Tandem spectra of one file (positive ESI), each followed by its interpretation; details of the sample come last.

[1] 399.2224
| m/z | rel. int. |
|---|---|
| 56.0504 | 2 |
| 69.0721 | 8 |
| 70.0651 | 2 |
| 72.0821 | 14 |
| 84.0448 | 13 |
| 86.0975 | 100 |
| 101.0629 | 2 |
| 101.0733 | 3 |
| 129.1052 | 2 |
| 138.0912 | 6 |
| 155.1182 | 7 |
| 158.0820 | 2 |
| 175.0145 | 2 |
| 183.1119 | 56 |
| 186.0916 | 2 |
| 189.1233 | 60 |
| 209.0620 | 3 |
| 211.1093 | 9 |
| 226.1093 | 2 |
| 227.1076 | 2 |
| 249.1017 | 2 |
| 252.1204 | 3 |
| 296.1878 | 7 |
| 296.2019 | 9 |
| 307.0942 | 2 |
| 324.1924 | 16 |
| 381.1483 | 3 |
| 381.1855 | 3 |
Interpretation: Composition C18H31N4O6+; not identified further. Class: Polypeptides. Eluted at 507 s.

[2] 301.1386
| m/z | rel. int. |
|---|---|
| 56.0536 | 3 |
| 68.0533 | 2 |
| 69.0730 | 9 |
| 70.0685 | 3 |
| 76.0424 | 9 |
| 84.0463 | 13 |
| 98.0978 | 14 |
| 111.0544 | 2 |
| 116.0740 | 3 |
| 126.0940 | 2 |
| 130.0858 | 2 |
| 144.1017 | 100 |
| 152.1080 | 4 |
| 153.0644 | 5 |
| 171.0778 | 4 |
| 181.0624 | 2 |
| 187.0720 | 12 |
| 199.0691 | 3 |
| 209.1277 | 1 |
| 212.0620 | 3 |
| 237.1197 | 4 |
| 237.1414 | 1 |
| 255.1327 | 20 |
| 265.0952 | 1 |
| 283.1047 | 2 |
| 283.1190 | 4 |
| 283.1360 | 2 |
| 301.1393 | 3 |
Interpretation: Fragments: 255.1327 C12H19N2O4+, 187.0720 C7H11N2O4+, 144.1017 C7H14NO2+. Likely formula C13H20N2O6 ([M+H]+, ion C13H21N2O6+). Class: Carboxylic acids and derivatives. Eluted at 496 s.

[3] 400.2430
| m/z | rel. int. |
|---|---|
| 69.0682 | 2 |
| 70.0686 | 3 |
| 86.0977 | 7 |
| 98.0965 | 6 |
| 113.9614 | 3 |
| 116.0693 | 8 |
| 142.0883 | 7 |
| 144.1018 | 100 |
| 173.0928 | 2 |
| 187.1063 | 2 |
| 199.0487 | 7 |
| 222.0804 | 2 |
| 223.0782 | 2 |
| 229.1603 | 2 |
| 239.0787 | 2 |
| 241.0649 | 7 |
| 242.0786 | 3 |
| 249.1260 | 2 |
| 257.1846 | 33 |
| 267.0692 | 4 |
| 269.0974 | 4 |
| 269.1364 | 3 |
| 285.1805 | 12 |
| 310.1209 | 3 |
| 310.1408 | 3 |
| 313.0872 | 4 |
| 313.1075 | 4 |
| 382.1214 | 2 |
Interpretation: Likely formula C19H33N3O6 ([M+H]+, ion C19H34N3O6+). Class: Carboxylic acids and derivatives. Eluted at 494 s.

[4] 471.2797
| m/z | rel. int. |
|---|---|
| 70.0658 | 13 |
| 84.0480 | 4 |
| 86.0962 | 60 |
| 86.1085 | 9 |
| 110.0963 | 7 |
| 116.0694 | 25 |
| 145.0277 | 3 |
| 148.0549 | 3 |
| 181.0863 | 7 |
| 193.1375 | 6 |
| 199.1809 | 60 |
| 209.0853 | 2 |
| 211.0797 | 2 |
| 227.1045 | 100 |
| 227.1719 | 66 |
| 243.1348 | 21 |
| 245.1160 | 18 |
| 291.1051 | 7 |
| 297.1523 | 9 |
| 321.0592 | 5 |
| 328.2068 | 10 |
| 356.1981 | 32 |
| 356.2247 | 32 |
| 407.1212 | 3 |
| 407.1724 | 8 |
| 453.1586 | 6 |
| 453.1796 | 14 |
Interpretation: Main product ions: 199.1809 C11H23N2O+, 86.0962 C5H12N+. Likely formula C22H38N4O7 ([M+H]+, ion C22H39N4O7+). Eluted at 504 s.

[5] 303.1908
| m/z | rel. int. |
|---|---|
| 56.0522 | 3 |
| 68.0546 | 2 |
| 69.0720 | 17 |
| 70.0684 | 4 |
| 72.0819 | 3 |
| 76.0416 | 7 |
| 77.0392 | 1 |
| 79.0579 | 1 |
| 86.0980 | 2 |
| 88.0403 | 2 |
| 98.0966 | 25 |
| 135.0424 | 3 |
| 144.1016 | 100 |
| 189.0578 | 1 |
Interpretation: Fragment formulas: 144.1016 C7H14NO2+, 98.0966 C6H12N+. Likely formula C14H26N2O5 ([M+H]+, ion C14H27N2O5+). Class: Carboxylic acids and derivatives. Eluted at 486 s.

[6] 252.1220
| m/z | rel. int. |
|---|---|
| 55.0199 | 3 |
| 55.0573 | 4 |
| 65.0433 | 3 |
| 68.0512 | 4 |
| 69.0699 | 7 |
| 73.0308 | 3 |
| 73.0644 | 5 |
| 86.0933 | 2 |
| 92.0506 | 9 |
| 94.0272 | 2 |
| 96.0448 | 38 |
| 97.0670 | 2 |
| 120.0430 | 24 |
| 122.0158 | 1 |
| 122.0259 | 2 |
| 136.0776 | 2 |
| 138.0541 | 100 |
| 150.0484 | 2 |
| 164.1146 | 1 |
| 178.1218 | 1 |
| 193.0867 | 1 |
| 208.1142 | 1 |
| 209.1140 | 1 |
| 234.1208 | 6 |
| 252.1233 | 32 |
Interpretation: Composition C13H18NO4+; not identified further. Eluted at 496 s.

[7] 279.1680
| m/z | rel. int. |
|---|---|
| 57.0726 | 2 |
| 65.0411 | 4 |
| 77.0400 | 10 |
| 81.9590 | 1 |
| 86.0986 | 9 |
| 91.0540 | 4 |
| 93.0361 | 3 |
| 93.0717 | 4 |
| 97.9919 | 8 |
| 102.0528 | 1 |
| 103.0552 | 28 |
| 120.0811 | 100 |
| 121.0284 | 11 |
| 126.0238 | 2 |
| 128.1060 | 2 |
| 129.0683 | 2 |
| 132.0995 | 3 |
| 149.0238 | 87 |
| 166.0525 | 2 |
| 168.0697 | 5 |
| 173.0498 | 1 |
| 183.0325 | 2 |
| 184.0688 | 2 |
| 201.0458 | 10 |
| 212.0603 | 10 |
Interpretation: Likely formula C15H22N2O3 ([M+H]+, ion C15H23N2O3+). Class: Carboxylic acids and derivatives. Eluted at 497 s.
Candidates for C15H22N2O3 [M+H]+, with the chance of each: H-Leu-Phe-OH, CC(C)CC(N)C(=O)NC(Cc1ccccc1)C(=O)O (0.05); H-Phe-Leu-OH, CC(C)CC(NC(=O)C(N)Cc1ccccc1)C(=O)O (0.05); not listed (0.90)

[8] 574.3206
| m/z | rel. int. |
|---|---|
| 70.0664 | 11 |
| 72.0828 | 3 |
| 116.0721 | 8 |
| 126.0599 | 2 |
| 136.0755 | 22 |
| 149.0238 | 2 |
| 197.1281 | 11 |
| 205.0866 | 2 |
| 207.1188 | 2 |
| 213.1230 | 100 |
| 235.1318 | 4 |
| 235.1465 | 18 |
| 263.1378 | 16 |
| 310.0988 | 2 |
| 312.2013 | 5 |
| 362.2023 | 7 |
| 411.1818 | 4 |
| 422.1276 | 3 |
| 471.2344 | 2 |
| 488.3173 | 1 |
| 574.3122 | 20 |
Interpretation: Likely formula C29H43N5O7 ([M+H]+, ion C29H44N5O7+). Class: Polypeptides. Eluted at 489 s.

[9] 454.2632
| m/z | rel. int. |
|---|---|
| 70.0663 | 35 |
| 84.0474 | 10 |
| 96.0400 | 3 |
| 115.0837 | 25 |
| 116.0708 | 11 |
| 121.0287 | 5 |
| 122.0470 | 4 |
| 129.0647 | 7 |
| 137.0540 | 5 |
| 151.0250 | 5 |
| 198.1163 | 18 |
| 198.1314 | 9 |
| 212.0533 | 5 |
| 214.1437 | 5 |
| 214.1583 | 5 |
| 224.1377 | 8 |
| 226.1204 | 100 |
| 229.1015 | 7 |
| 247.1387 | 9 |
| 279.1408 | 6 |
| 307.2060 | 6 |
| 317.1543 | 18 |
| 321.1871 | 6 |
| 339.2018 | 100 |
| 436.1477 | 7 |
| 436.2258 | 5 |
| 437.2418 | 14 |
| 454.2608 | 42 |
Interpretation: Assigned ions: 437.2418 C21H33N4O6+, 339.2018 C16H27N4O4+, 116.0708 C5H10NO2+, 70.0663 C4H8N+. Likely formula C21H35N5O6 ([M+H]+, ion C21H36N5O6+). Class: Polypeptides. Eluted at 506 s.
Candidates for C21H35N5O6 [M+H]+, with the chance of each: CCC(C)C(NC(=O)C(CCC(N)=O)NC(=O)C1CCCN1)C(=O)N1CCCC1C(=O)O (in silico) (0.06); CC(C)CC(NC(=O)C(CCC(N)=O)NC(=O)C1CCCN1)C(=O)N1CCCC1C(=O)O (in silico) (0.06); not listed (0.88)

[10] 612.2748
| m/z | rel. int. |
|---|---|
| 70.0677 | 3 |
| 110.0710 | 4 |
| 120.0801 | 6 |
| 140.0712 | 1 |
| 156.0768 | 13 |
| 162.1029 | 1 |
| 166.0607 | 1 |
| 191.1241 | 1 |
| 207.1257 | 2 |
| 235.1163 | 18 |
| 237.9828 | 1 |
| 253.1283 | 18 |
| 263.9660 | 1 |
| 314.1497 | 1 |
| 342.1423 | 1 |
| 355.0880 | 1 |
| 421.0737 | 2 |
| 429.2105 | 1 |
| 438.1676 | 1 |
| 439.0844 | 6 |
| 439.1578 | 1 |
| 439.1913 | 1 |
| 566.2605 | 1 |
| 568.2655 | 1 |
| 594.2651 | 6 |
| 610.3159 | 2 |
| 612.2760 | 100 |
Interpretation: Likely formula C29H37N7O8 ([M+H]+, ion C29H38N7O8+). Eluted at 496 s.

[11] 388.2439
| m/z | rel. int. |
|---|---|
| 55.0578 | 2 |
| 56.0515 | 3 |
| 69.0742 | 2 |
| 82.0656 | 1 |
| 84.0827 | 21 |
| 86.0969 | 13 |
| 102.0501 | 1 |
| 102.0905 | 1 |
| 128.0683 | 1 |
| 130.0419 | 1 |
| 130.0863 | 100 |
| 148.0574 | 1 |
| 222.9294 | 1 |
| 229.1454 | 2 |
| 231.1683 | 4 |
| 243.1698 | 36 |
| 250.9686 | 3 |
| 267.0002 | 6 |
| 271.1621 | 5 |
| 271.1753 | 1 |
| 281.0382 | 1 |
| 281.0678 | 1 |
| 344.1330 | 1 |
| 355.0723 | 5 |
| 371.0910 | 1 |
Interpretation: Composition C18H34N3O6+; not identified further. This ion alone may not settle the call. Eluted at 501 s.

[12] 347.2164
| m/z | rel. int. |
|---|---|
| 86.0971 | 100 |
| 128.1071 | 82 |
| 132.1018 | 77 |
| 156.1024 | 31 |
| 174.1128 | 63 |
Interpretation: Main product ions: 132.1018 C6H14NO2+, 128.1071 C7H14NO+, 86.0971 C5H12N+. Composition C16H31N2O6+; not identified further. Class: Carboxylic acids and derivatives. Eluted at 497 s.

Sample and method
Source given for the study: vinegar
Mass spectrometer: Agilent 5977B,  TripleTOF5600
Material: commercial vinegar
Title: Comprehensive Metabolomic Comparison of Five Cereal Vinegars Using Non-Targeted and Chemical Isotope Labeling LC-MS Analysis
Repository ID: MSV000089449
